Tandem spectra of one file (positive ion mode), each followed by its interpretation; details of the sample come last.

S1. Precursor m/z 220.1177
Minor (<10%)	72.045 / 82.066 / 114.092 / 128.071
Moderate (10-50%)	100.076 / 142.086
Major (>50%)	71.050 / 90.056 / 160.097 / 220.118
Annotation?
Likely formula C9H17NO5 ([M+H]+, ion C9H18NO5+). Eluted at 92 s.
Chance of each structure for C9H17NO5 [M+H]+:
- pantothenic acid, CC(C)(CO)C(O)C(=O)NCCC(=O)O 27%
- none of these 73%
Assigned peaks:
- 71.050 C4H7O+
- 72.045 C3H6NO+
- 82.066 C5H8N+
- 90.056 C3H8NO2+
- 100.076 C5H10NO+
- 114.092 C6H12NO+
- 128.071 C6H10NO2+ (C3H8O3 lost)
- 142.086 C7H12NO2+ (C2H6O3 lost)
- 160.097 C7H14NO3+ (C2H4O2 lost)
- 220.118 C9H18NO5+ precursor

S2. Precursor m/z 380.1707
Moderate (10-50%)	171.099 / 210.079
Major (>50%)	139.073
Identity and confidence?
Formula only (level 4): C15H22ClN9O, [M+H]+. Eluted at 79 s.
Assigned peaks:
- 210.079 C10H13ClN3+

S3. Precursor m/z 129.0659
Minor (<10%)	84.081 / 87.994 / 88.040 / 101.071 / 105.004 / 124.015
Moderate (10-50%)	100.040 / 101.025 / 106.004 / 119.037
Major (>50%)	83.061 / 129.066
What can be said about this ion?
Composition C5H9N2O2+; not identified further. Eluted at 72 s.
Assigned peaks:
- 83.061 C4H7N2+ (CH2O2 lost)
- 88.040 C3H6NO2+ (C2H3N lost)
- 100.040 C4H6NO2+ (CH3N lost)
- 101.071 C4H9N2O+ (CO lost)
- 129.066 C5H9N2O2+ precursor

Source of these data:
Species named by the depositors: Streptomyces
Acquired on: Q Exactive
Study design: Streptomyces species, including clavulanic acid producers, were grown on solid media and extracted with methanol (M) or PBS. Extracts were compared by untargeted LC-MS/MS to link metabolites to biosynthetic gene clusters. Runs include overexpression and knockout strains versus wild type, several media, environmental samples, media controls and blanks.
This injection: extract: methanol
Dataset: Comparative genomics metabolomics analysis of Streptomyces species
